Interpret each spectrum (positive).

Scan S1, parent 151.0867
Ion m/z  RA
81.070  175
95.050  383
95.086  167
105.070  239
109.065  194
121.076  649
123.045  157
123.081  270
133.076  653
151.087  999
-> Ion formula C8H11N2O+; adduct and structure open. (p = 0.99). Observed at 325 s.
Annotated peaks: m/z 81.070 C6H9+ (C2H2N2O lost); m/z 95.050 C6H7O+ (C2H4N2 lost); m/z 95.086 C7H11+ (CN2O lost); m/z 109.065 C7H9O+ (CH2N2 lost); m/z 121.076 C7H9N2+ (CH2O lost); m/z 133.076 C8H9N2+ (H2O lost); m/z 151.087 precursor

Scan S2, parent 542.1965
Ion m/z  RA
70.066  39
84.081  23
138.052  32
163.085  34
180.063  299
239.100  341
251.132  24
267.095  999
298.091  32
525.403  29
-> Ion C25H26F2N7O5+; neutral C25H25F2N7O5, RDBE 16; structure open. Observed at 331 s.
Annotated peaks: m/z 239.100 C12H13F2N2O+; m/z 267.095 C13H13F2N2O2+

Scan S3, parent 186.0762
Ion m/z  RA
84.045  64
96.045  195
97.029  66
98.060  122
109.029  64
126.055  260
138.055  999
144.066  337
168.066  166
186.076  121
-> Ion formula C8H12NO4+; adduct and structure open. Class: Organooxygen compounds. (p = 1.00). Observed at 356 s.
Annotated peaks: m/z 84.045 C4H6NO+ (C4H6O3 lost); m/z 96.045 C5H6NO+ (C3H6O3 lost); m/z 97.029 C5H5O2+ (C3H7NO2 lost); m/z 98.060 C5H8NO+ (C3H4O3 lost); m/z 109.029 C6H5O2+ (C2H7NO2 lost); m/z 126.055 C6H8NO2+ (C2H4O2 lost); m/z 138.055 C7H8NO2+ (CH4O2 lost); m/z 144.066 C6H10NO3+ (C2H2O lost); m/z 168.066 C8H10NO3+ (H2O lost); m/z 186.076 precursor
Candidates, with the chance of each: N-acetylglucosamine, CC(=O)NC1C(O)OC(CO)C(O)C1O as [M+H-2H2O]+ (0.30); N-Acetyl-D-Mannosamine, CC(=O)NC(C=O)C(O)C(O)C(O)CO as [M+H-2H2O]+ (0.13); CC(=O)NC1C2OCC(O2)C(O)C1O as [M+H-H2O]+ (0.09); 2-Acetamidoglucal, CC(=O)NC1=COC(CO)C(O)C1O as [M+H-H2O]+ (0.08); CC(=O)NC1=CC(O)C(CO)OC1O as [M+H-H2O]+ (0.06); not listed (0.34)

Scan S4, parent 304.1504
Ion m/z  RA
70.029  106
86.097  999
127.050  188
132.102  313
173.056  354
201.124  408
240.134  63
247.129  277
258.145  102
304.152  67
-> Likely formula C12H21N3O6 ([M+H]+, ion C12H22N3O6+). (p = 0.94). Observed at 360 s.
Annotated peaks: m/z 70.029 C3H4NO+; m/z 86.097 C5H12N+; m/z 127.050 C5H7N2O2+ (C7H15NO4 lost); m/z 132.102 C6H14NO2+ (C6H8N2O4 lost); m/z 173.056 C6H9N2O4+ (C6H13NO2 lost); m/z 201.124 C9H17N2O3+ (C3H5NO3 lost); m/z 240.134 C11H18N3O3+ (CH2O2 + H2O lost); m/z 247.129 C10H19N2O5+ (C2H3NO lost); m/z 258.145 C11H20N3O4+ (CH2O2 lost); m/z 304.152 precursor

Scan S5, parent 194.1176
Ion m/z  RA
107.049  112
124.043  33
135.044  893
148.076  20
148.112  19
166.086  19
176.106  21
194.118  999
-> Ion formula C11H16NO2+; adduct and structure open. (p = 1.00). Observed at 325 s.
Annotated peaks: m/z 107.049 C7H7O+ (C4H9NO lost); m/z 135.044 C8H7O2+ (C3H9N lost); m/z 194.118 precursor

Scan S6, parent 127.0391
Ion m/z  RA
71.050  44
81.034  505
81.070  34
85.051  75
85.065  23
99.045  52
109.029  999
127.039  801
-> Ion formula C6H7O3+; adduct and structure open. (p = 1.00). Observed at 387 s.
Annotated peaks: m/z 71.050 C4H7O+ (C2O2 lost); m/z 81.034 C5H5O+ (CH2O2 lost); m/z 99.045 C5H7O2+ (CO lost); m/z 109.029 C6H5O2+ (H2O lost); m/z 127.039 precursor

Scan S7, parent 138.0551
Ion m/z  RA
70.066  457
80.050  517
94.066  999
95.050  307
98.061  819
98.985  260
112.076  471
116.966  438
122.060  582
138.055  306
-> Ion formula C7H8NO2+; adduct and structure open. May be an in-source fragment. (p = 0.94). Observed at 358 s.
Annotated peaks: m/z 80.050 C5H6N+ (C2H2O2 lost); m/z 94.066 C6H8N+ (CO2 lost); m/z 95.050 C6H7O+ (HNCO lost); m/z 138.055 precursor

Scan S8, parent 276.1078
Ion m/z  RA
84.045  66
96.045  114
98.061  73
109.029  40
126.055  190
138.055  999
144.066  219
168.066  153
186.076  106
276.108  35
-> Ion formula C11H18NO7+; adduct and structure open. Class: Organooxygen compounds. (p = 1.00). Observed at 326 s.
Annotated peaks: m/z 84.045 C4H6NO+ (C7H12O6 lost); m/z 96.045 C5H6NO+ (C6H12O6 lost); m/z 98.061 C5H8NO+ (C6H10O6 lost); m/z 109.029 C6H5O2+ (C5H13NO5 lost); m/z 126.055 C6H8NO2+ (C5H10O5 lost); m/z 138.055 C7H8NO2+ (C4H10O5 lost); m/z 144.066 C6H10NO3+ (C5H8O4 lost); m/z 168.066 C8H10NO3+ (C3H8O4 lost); m/z 186.076 C8H12NO4+ (C3H6O3 lost); m/z 276.108 precursor

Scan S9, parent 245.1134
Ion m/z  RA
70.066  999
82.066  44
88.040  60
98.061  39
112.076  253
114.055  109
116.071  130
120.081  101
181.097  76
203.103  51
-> Likely formula C10H16N2O5 ([M+H]+, ion C10H17N2O5+). Class: Carboxylic acids and derivatives. (p = 0.98). Observed at 334 s.
Annotated peaks: m/z 70.066 C4H8N+ (C6H9NO5 lost); m/z 82.066 C5H8N+ (C5H9NO5 lost); m/z 88.040 C3H6NO2+ (C7H11NO3 lost); m/z 112.076 C6H10NO+ (C4H7NO4 lost); m/z 114.055 C5H8NO2+ (C5H9NO3 lost); m/z 116.071 C5H10NO2+ (C5H7NO3 lost); m/z 120.081 C8H10N+ (C2H7NO5 lost); m/z 181.097 C9H13N2O2+ (CH2O2 + H2O lost); m/z 203.103 C8H15N2O4+ (C2H2O lost)
Candidates for C10H16N2O5 [M+H]+, with the chance of each: CC(=O)N1CCCC1C(=O)NC(CO)C(=O)O (in silico) (0.09); Prolylglutamic acid, O=C(O)CCC(NC(=O)C1CCCN1)C(=O)O (0.03); not listed (0.88)

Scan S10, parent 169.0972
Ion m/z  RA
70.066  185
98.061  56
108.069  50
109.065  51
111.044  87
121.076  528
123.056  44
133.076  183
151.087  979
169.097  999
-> Likely formula C8H12N2O2 ([M+H]+, ion C8H13N2O2+). Class: Diazines. (p = 0.95). Observed at 385 s.
Annotated peaks: m/z 70.066 C4H8N+ (C4H5NO2 lost); m/z 98.061 C5H8NO+ (C3H5NO lost); m/z 109.065 C7H9O+ (CH4N2O lost); m/z 111.044 C6H7O2+ (C2H6N2 lost); m/z 121.076 C7H9N2+ (CH4O2 lost); m/z 123.056 C6H7N2O+ (C2H6O lost); m/z 133.076 C8H9N2+ (2 H2O lost); m/z 151.087 C8H11N2O+ (H2O lost); m/z 169.097 precursor
Candidates for C8H12N2O2 [M+H]+, with the chance of each: 2-[5-(2-hydroxyethyl)pyrazin-2-yl]ethanol, OCCc1cnc(CCO)cn1 (0.24); 2-[6-(2-hydroxyethyl)pyrazin-2-yl]ethanol, OCCc1cncc(CCO)n1 (0.15); 2-[3-(2-hydroxyethyl)pyrazin-2-yl]ethanol, OCCc1nccnc1CCO (0.04); not listed (0.57)

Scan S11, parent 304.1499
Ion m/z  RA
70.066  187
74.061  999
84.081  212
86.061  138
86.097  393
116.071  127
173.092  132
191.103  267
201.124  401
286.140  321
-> Likely formula C12H21N3O6 ([M+H]+, ion C12H22N3O6+). (p = 0.86). Observed at 312 s.
Annotated peaks: m/z 70.066 C4H8N+; m/z 74.061 C3H8NO+; m/z 84.081 C5H10N+; m/z 86.061 C4H8NO+; m/z 86.097 C5H12N+; m/z 116.071 C5H10NO2+ (C7H12N2O4 lost); m/z 173.092 C7H13N2O3+ (C5H9NO3 lost); m/z 191.103 C7H15N2O4+ (C5H7NO2 lost); m/z 201.124 C9H17N2O3+ (C3H5NO3 lost); m/z 286.140 C12H20N3O5+ (H2O lost)

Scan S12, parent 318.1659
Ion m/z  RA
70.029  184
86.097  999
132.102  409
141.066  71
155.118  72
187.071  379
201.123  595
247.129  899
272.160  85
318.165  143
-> Likely formula C13H23N3O6 ([M+H]+, ion C13H24N3O6+). (p = 0.92). Observed at 391 s.
Annotated peaks: m/z 70.029 C3H4NO+; m/z 86.097 C5H12N+; m/z 132.102 C6H14NO2+ (C7H10N2O4 lost); m/z 141.066 C6H9N2O2+ (C7H15NO4 lost); m/z 155.118 C8H15N2O+ (C5H9NO5 lost); m/z 187.071 C7H11N2O4+ (C6H13NO2 lost); m/z 201.123 C9H17N2O3+ (C4H7NO3 lost); m/z 247.129 C10H19N2O5+ (C3H5NO lost); m/z 272.160 C12H22N3O4+ (CH2O2 lost); m/z 318.165 precursor

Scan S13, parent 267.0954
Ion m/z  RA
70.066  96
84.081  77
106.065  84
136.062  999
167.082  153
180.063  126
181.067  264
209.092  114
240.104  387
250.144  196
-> Likely formula C10H16N2O5 ([M+Na]+, ion C10H16N2NaO5+). Class: Carboxylic acids and derivatives. This ion alone may not settle the call. (p = 0.91). Observed at 359 s.
Annotated peaks: m/z 70.066 C4H8N+ (C6H8NNaO5 lost); m/z 84.081 C5H10N+ (C5H6NNaO5 lost); m/z 106.065 C7H8N+ (C3H8NNaO5 lost); m/z 167.082 C8H11N2O2+ (C2H5NaO3 lost); m/z 180.063 C7H11NNaO3+ (C3H5NO2 lost); m/z 209.092 C10H13N2O3+ (H3NaO2 lost)

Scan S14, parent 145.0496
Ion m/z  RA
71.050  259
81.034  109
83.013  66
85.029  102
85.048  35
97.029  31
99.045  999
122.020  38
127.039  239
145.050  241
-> Ion formula C6H9O4+; adduct and structure open. (p = 1.00). Observed at 359 s.
Annotated peaks: m/z 71.050 C4H7O+ (C2H2O3 lost); m/z 81.034 C5H5O+ (CH2O2 + H2O lost); m/z 83.013 C4H3O2+ (C2H6O2 lost); m/z 85.029 C4H5O2+ (C2H4O2 lost); m/z 99.045 C5H7O2+ (CH2O2 lost); m/z 127.039 C6H7O3+ (H2O lost); m/z 145.050 precursor

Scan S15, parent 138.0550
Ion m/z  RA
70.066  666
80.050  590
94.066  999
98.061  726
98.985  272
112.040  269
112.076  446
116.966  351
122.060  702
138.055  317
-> Ion formula C7H8NO2+; adduct and structure open. May be an in-source fragment. (p = 0.94). Observed at 334 s.
Annotated peaks: m/z 80.050 C5H6N+ (C2H2O2 lost); m/z 94.066 C6H8N+ (CO2 lost); m/z 112.040 C5H6NO2+ (C2H2 lost); m/z 138.055 precursor

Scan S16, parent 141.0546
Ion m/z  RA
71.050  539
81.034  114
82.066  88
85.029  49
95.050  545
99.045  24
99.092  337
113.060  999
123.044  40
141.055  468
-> Ion formula C7H9O3+; adduct and structure open. (p = 0.99). Observed at 357 s.
Annotated peaks: m/z 71.050 C4H7O+ (C3H2O2 lost); m/z 81.034 C5H5O+ (C2H4O2 lost); m/z 85.029 C4H5O2+ (C3H4O lost); m/z 95.050 C6H7O+ (CH2O2 lost); m/z 113.060 C6H9O2+ (CO lost); m/z 141.055 precursor

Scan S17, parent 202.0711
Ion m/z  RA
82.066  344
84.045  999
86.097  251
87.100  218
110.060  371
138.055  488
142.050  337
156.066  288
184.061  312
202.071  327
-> Ion formula C8H12NO5+; adduct and structure open. Class: Carboxylic acids and derivatives. (p = 0.99). Observed at 372 s.
Annotated peaks: m/z 82.066 C5H8N+ (C3H4O5 lost); m/z 84.045 C4H6NO+ (C4H6O4 lost); m/z 86.097 C5H12N+ (C3O5 lost); m/z 110.060 C6H8NO+ (C2H4O4 lost); m/z 138.055 C7H8NO2+ (CH2O2 + H2O lost); m/z 142.050 C6H8NO3+ (C2H4O2 lost); m/z 156.066 C7H10NO3+ (CH2O2 lost); m/z 184.061 C8H10NO4+ (H2O lost); m/z 202.071 precursor
Candidates for C8H13NO6 [M+H-H2O]+, with the chance of each: 2-(1-carboxyethylamino)pentanedioic acid, CC(NC(CCC(=O)O)C(=O)O)C(=O)O (0.18); not listed (0.82)

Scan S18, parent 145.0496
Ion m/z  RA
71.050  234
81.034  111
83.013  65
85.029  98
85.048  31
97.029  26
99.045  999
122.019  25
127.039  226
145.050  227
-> Ion formula C6H9O4+; adduct and structure open. (p = 1.00). Observed at 335 s.
Annotated peaks: m/z 71.050 C4H7O+ (C2H2O3 lost); m/z 81.034 C5H5O+ (CH2O2 + H2O lost); m/z 83.013 C4H3O2+ (C2H6O2 lost); m/z 85.029 C4H5O2+ (C2H4O2 lost); m/z 99.045 C5H7O2+ (CH2O2 lost); m/z 127.039 C6H7O3+ (H2O lost); m/z 145.050 precursor

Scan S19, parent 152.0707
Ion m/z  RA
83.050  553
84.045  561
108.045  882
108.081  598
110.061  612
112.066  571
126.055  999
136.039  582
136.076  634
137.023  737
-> Ion formula C8H10NO2+; adduct and structure open. (p = 0.99). Observed at 379 s.
Annotated peaks: m/z 83.050 C5H7O+ (C3H3NO lost); m/z 84.045 C4H6NO+ (C4H4O lost); m/z 108.045 C6H6NO+ (C2H4O lost); m/z 108.081 C7H10N+ (CO2 lost); m/z 110.061 C6H8NO+ (C2H2O lost); m/z 126.055 C6H8NO2+ (C2H2 lost); m/z 136.039 C7H6NO2+ (CH4 lost)

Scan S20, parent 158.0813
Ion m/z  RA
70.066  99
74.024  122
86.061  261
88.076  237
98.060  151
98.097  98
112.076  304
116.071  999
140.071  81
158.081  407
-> Likely formula C7H11NO3 ([M+H]+, ion C7H12NO3+). (p = 0.74). Observed at 328 s.
Annotated peaks: m/z 70.066 C4H8N+ (C3H4O3 lost); m/z 74.024 C2H4NO2+ (C5H8O lost); m/z 86.061 C4H8NO+ (C3H4O2 lost); m/z 88.076 C4H10NO+ (C3H2O2 lost); m/z 98.060 C5H8NO+ (C2H4O2 lost); m/z 112.076 C6H10NO+ (CH2O2 lost); m/z 116.071 C5H10NO2+ (C2H2O lost); m/z 140.071 C7H10NO2+ (H2O lost); m/z 158.081 precursor

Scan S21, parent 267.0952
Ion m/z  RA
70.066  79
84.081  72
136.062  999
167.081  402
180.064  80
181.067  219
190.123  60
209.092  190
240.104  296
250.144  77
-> Likely formula C10H16N2O5 ([M+Na]+, ion C10H16N2NaO5+). Class: Carboxylic acids and derivatives. This ion alone may not settle the call. (p = 0.91). Observed at 353 s.
Annotated peaks: m/z 70.066 C4H8N+ (C6H8NNaO5 lost); m/z 84.081 C5H10N+ (C5H6NNaO5 lost); m/z 167.081 C8H11N2O2+ (C2H5NaO3 lost); m/z 180.064 C7H11NNaO3+ (C3H5NO2 lost); m/z 209.092 C10H13N2O3+ (H3NaO2 lost)

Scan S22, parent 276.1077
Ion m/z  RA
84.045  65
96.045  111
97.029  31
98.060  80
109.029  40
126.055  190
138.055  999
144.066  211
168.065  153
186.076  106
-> Ion formula C11H18NO7+; adduct and structure open. Class: Organooxygen compounds. (p = 1.00). Observed at 350 s.
Annotated peaks: m/z 84.045 C4H6NO+ (C7H12O6 lost); m/z 96.045 C5H6NO+ (C6H12O6 lost); m/z 98.060 C5H8NO+ (C6H10O6 lost); m/z 126.055 C6H8NO2+ (C5H10O5 lost); m/z 138.055 C7H8NO2+ (C4H10O5 lost); m/z 144.066 C6H10NO3+ (C5H8O4 lost); m/z 168.065 C8H10NO3+ (C3H8O4 lost); m/z 186.076 C8H12NO4+ (C3H6O3 lost)

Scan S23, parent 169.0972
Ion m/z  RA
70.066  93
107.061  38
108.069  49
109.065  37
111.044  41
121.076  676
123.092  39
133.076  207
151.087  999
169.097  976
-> Likely formula C8H12N2O2 ([M+H]+, ion C8H13N2O2+). Class: Diazines. (p = 0.96). Observed at 361 s.
Annotated peaks: m/z 70.066 C4H8N+ (C4H5NO2 lost); m/z 111.044 C6H7O2+ (C2H6N2 lost); m/z 121.076 C7H9N2+ (CH4O2 lost); m/z 133.076 C8H9N2+ (2 H2O lost); m/z 151.087 C8H11N2O+ (H2O lost); m/z 169.097 precursor
Candidates for C8H12N2O2 [M+H]+, with the chance of each: 2-[5-(2-hydroxyethyl)pyrazin-2-yl]ethanol, OCCc1cnc(CCO)cn1 (0.24); 2-[6-(2-hydroxyethyl)pyrazin-2-yl]ethanol, OCCc1cncc(CCO)n1 (0.15); 2-[3-(2-hydroxyethyl)pyrazin-2-yl]ethanol, OCCc1nccnc1CCO (0.04); not listed (0.57)

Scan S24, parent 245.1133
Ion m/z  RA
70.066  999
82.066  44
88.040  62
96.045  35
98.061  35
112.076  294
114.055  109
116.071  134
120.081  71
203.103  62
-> Likely formula C10H16N2O5 ([M+H]+, ion C10H17N2O5+). Class: Carboxylic acids and derivatives. (p = 0.98). Observed at 390 s.
Annotated peaks: m/z 70.066 C4H8N+ (C6H9NO5 lost); m/z 82.066 C5H8N+ (C5H9NO5 lost); m/z 88.040 C3H6NO2+ (C7H11NO3 lost); m/z 112.076 C6H10NO+ (C4H7NO4 lost); m/z 114.055 C5H8NO2+ (C5H9NO3 lost); m/z 116.071 C5H10NO2+ (C5H7NO3 lost); m/z 120.081 C8H10N+ (C2H7NO5 lost); m/z 203.103 C8H15N2O4+ (C2H2O lost)
Candidates for C10H16N2O5 [M+H]+, with the chance of each: CC(=O)N1CCCC1C(=O)NC(CO)C(=O)O (in silico) (0.09); Prolylglutamic acid, O=C(O)CCC(NC(=O)C1CCCN1)C(=O)O (0.03); not listed (0.88)

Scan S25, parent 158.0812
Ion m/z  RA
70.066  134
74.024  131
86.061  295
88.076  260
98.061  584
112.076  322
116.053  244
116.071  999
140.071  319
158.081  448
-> Likely formula C7H11NO3 ([M+H]+, ion C7H12NO3+). (p = 0.73). Observed at 352 s.
Annotated peaks: m/z 70.066 C4H8N+ (C3H4O3 lost); m/z 74.024 C2H4NO2+ (C5H8O lost); m/z 86.061 C4H8NO+ (C3H4O2 lost); m/z 88.076 C4H10NO+ (C3H2O2 lost); m/z 98.061 C5H8NO+ (C2H4O2 lost); m/z 112.076 C6H10NO+ (CH2O2 lost); m/z 116.071 C5H10NO2+ (C2H2O lost); m/z 140.071 C7H10NO2+ (H2O lost); m/z 158.081 precursor

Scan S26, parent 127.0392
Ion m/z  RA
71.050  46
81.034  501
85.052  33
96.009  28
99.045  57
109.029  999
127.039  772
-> Ion formula C6H7O3+; adduct and structure open. (p = 1.00). Observed at 315 s.
Annotated peaks: m/z 71.050 C4H7O+ (C2O2 lost); m/z 81.034 C5H5O+ (CH2O2 lost); m/z 99.045 C5H7O2+ (CO lost); m/z 109.029 C6H5O2+ (H2O lost); m/z 127.039 precursor

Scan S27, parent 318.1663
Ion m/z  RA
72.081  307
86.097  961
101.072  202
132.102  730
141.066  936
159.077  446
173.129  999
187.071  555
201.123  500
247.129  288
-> Likely formula C13H23N3O6 ([M+H]+, ion C13H24N3O6+). (p = 0.99). Observed at 367 s.
Annotated peaks: m/z 72.081 C4H10N+; m/z 86.097 C5H12N+; m/z 101.072 C4H9N2O+; m/z 132.102 C6H14NO2+ (C7H10N2O4 lost); m/z 141.066 C6H9N2O2+ (C7H15NO4 lost); m/z 159.077 C6H11N2O3+ (C7H13NO3 lost); m/z 173.129 C8H17N2O2+ (C5H7NO4 lost); m/z 187.071 C7H11N2O4+ (C6H13NO2 lost); m/z 201.123 C9H17N2O3+ (C4H7NO3 lost); m/z 247.129 C10H19N2O5+ (C3H5NO lost)

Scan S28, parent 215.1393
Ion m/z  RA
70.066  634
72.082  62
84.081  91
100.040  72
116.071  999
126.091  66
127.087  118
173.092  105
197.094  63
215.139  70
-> Likely formula C10H18N2O3 ([M+H]+, ion C10H19N2O3+). Class: Carboxylic acids and derivatives. (p = 0.91). Observed at 379 s.
Annotated peaks: m/z 70.066 C4H8N+ (C6H11NO3 lost); m/z 72.082 C4H10N+ (C6H9NO3 lost); m/z 84.081 C5H10N+ (C5H9NO3 lost); m/z 100.040 C4H6NO2+ (C6H13NO lost); m/z 116.071 C5H10NO2+ (C5H9NO lost); m/z 126.091 C7H12NO+ (C3H7NO2 lost); m/z 127.087 C6H11N2O+ (C4H8O2 lost); m/z 173.092 C7H13N2O3+ (C3H6 lost); m/z 215.139 precursor

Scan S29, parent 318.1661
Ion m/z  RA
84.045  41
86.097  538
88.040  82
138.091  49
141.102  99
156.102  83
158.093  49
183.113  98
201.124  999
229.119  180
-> Likely formula C13H23N3O6 ([M+H]+, ion C13H24N3O6+). Class: Polypeptides. (p = 0.98). Observed at 319 s.
Annotated peaks: m/z 84.045 C4H6NO+; m/z 86.097 C5H12N+; m/z 88.040 C3H6NO2+; m/z 138.091 C8H12NO+ (C5H12N2O5 lost); m/z 141.102 C7H13N2O+ (C6H11NO5 lost); m/z 156.102 C8H14NO2+ (C5H10N2O4 lost); m/z 158.093 C6H12N3O2+ (C7H12O4 lost); m/z 183.113 C9H15N2O2+ (C4H9NO4 lost); m/z 201.124 C9H17N2O3+ (C4H7NO3 lost); m/z 229.119 C10H17N2O4+ (C3H7NO2 lost)
Candidates for C13H23N3O6 [M+H]+, with the chance of each: Asp-Ile-Ala, CCC(C)C(NC(=O)C(N)CC(=O)O)C(=O)NC(C)C(=O)O (0.12); Asp-Leu-Ala, CC(C)CC(NC(=O)C(N)CC(=O)O)C(=O)NC(C)C(=O)O (0.11); not listed (0.77)

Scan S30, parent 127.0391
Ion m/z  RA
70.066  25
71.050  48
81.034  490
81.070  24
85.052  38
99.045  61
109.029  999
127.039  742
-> Ion formula C6H7O3+; adduct and structure open. (p = 1.00). Observed at 339 s.
Annotated peaks: m/z 71.050 C4H7O+ (C2O2 lost); m/z 81.034 C5H5O+ (CH2O2 lost); m/z 99.045 C5H7O2+ (CO lost); m/z 109.029 C6H5O2+ (H2O lost); m/z 127.039 precursor

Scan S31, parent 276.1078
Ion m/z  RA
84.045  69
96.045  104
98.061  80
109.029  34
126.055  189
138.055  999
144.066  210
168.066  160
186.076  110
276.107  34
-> Ion formula C11H18NO7+; adduct and structure open. Class: Organooxygen compounds. (p = 1.00). Observed at 374 s.
Annotated peaks: m/z 84.045 C4H6NO+ (C7H12O6 lost); m/z 96.045 C5H6NO+ (C6H12O6 lost); m/z 98.061 C5H8NO+ (C6H10O6 lost); m/z 126.055 C6H8NO2+ (C5H10O5 lost); m/z 138.055 C7H8NO2+ (C4H10O5 lost); m/z 144.066 C6H10NO3+ (C5H8O4 lost); m/z 168.066 C8H10NO3+ (C3H8O4 lost); m/z 186.076 C8H12NO4+ (C3H6O3 lost); m/z 276.107 precursor

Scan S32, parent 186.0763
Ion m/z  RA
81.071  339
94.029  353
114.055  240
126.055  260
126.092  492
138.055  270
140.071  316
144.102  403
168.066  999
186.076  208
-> Ion formula C8H12NO4+; adduct and structure open. (p = 0.99). Observed at 380 s.
Annotated peaks: m/z 81.071 C6H9+ (C2H3NO4 lost); m/z 94.029 C5H4NO+ (C3H8O3 lost); m/z 114.055 C5H8NO2+ (C3H4O2 lost); m/z 126.055 C6H8NO2+ (C2H4O2 lost); m/z 138.055 C7H8NO2+ (CH4O2 lost); m/z 140.071 C7H10NO2+ (CH2O2 lost); m/z 168.066 C8H10NO3+ (H2O lost); m/z 186.076 precursor

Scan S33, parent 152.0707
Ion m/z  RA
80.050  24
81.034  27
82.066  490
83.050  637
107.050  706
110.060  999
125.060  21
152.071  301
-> Ion formula C8H10NO2+; adduct and structure open. (p = 1.00). Observed at 379 s.
Annotated peaks: m/z 82.066 C5H8N+ (C3H2O2 lost); m/z 83.050 C5H7O+ (C3H3NO lost); m/z 107.050 C7H7O+ (CH3NO lost); m/z 110.060 C6H8NO+ (C2H2O lost); m/z 152.071 precursor

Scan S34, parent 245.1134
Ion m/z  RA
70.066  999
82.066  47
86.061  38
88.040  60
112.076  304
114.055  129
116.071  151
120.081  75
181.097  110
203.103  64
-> Likely formula C10H16N2O5 ([M+H]+, ion C10H17N2O5+). Class: Carboxylic acids and derivatives. (p = 0.98). Observed at 360 s.
Annotated peaks: m/z 70.066 C4H8N+ (C6H9NO5 lost); m/z 82.066 C5H8N+ (C5H9NO5 lost); m/z 88.040 C3H6NO2+ (C7H11NO3 lost); m/z 112.076 C6H10NO+ (C4H7NO4 lost); m/z 114.055 C5H8NO2+ (C5H9NO3 lost); m/z 116.071 C5H10NO2+ (C5H7NO3 lost); m/z 120.081 C8H10N+ (C2H7NO5 lost); m/z 181.097 C9H13N2O2+ (CH2O2 + H2O lost); m/z 203.103 C8H15N2O4+ (C2H2O lost)
Candidates for C10H16N2O5 [M+H]+, with the chance of each: CC(=O)N1CCCC1C(=O)NC(CO)C(=O)O (in silico) (0.09); Prolylglutamic acid, O=C(O)CCC(NC(=O)C1CCCN1)C(=O)O (0.03); not listed (0.88)

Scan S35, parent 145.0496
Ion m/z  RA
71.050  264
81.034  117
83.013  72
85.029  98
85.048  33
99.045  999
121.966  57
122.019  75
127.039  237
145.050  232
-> Ion formula C6H9O4+; adduct and structure open. (p = 1.00). Observed at 383 s.
Annotated peaks: m/z 71.050 C4H7O+ (C2H2O3 lost); m/z 81.034 C5H5O+ (CH2O2 + H2O lost); m/z 83.013 C4H3O2+ (C2H6O2 lost); m/z 85.029 C4H5O2+ (C2H4O2 lost); m/z 99.045 C5H7O2+ (CH2O2 lost); m/z 127.039 C6H7O3+ (H2O lost); m/z 145.050 precursor

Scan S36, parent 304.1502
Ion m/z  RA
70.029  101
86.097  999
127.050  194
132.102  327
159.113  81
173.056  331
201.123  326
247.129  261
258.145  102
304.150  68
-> Likely formula C12H21N3O6 ([M+H]+, ion C12H22N3O6+). (p = 0.94). Observed at 336 s.
Annotated peaks: m/z 70.029 C3H4NO+; m/z 86.097 C5H12N+; m/z 127.050 C5H7N2O2+ (C7H15NO4 lost); m/z 132.102 C6H14NO2+ (C6H8N2O4 lost); m/z 159.113 C7H15N2O2+ (C5H7NO4 lost); m/z 173.056 C6H9N2O4+ (C6H13NO2 lost); m/z 201.123 C9H17N2O3+ (C3H5NO3 lost); m/z 247.129 C10H19N2O5+ (C2H3NO lost); m/z 258.145 C11H20N3O4+ (CH2O2 lost); m/z 304.150 precursor
Candidates for C12H21N3O6 [M+H]+, with the chance of each: Asp-Gly-Ile, CCC(C)C(NC(=O)CNC(=O)C(N)CC(=O)O)C(=O)O (0.09); Asp-Gly-Leu, CC(C)CC(NC(=O)CNC(=O)C(N)CC(=O)O)C(=O)O (0.05); Gly-Asp-Ile, CCC(C)C(NC(=O)C(CC(=O)O)NC(=O)CN)C(=O)O (0.03); not listed (0.83)

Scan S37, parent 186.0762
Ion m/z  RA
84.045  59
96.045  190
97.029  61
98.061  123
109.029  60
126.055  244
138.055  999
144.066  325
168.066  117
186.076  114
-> Ion formula C8H12NO4+; adduct and structure open. Class: Organooxygen compounds. (p = 1.00). Observed at 332 s.
Annotated peaks: m/z 84.045 C4H6NO+ (C4H6O3 lost); m/z 96.045 C5H6NO+ (C3H6O3 lost); m/z 97.029 C5H5O2+ (C3H7NO2 lost); m/z 98.061 C5H8NO+ (C3H4O3 lost); m/z 109.029 C6H5O2+ (C2H7NO2 lost); m/z 126.055 C6H8NO2+ (C2H4O2 lost); m/z 138.055 C7H8NO2+ (CH4O2 lost); m/z 144.066 C6H10NO3+ (C2H2O lost); m/z 168.066 C8H10NO3+ (H2O lost); m/z 186.076 precursor
Candidates, with the chance of each: N-acetylglucosamine, CC(=O)NC1C(O)OC(CO)C(O)C1O as [M+H-2H2O]+ (0.30); N-Acetyl-D-Mannosamine, CC(=O)NC(C=O)C(O)C(O)C(O)CO as [M+H-2H2O]+ (0.13); CC(=O)NC1C2OCC(O2)C(O)C1O as [M+H-H2O]+ (0.09); 2-Acetamidoglucal, CC(=O)NC1=COC(CO)C(O)C1O as [M+H-H2O]+ (0.08); CC(=O)NC1=CC(O)C(CO)OC1O as [M+H-H2O]+ (0.06); not listed (0.34)

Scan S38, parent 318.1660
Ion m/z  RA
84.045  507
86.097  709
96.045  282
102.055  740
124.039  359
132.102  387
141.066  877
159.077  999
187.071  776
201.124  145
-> Likely formula C13H23N3O6 ([M+H]+, ion C13H24N3O6+). (p = 0.97). Observed at 342 s.
Annotated peaks: m/z 84.045 C4H6NO+; m/z 86.097 C5H12N+; m/z 96.045 C5H6NO+; m/z 102.055 C4H8NO2+; m/z 124.039 C6H6NO2+ (C7H18N2O4 lost); m/z 132.102 C6H14NO2+ (C7H10N2O4 lost); m/z 141.066 C6H9N2O2+ (C7H15NO4 lost); m/z 159.077 C6H11N2O3+ (C7H13NO3 lost); m/z 187.071 C7H11N2O4+ (C6H13NO2 lost); m/z 201.124 C9H17N2O3+ (C4H7NO3 lost)
Candidates for C13H23N3O6 [M+H]+, with the chance of each: Glu-Gly-Ile, CCC(C)C(NC(=O)CNC(=O)C(N)CCC(=O)O)C(=O)O (0.09); Glu-Gly-Leu, CC(C)CC(NC(=O)CNC(=O)C(N)CCC(=O)O)C(=O)O (0.04); Gly-Glu-Ile, CCC(C)C(NC(=O)C(CCC(=O)O)NC(=O)CN)C(=O)O (0.04); Gly-Glu-Leu, CC(C)CC(NC(=O)C(CCC(=O)O)NC(=O)CN)C(=O)O (0.03); not listed (0.80)

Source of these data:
Source: Streptomyces pratensis
Acquired on: Q Exactive
Study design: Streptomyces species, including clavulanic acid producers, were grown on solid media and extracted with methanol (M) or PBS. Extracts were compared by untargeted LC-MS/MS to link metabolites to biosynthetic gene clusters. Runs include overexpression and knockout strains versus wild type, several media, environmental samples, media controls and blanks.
Extract: PBS
Genotype: wild type
Medium: SY
Data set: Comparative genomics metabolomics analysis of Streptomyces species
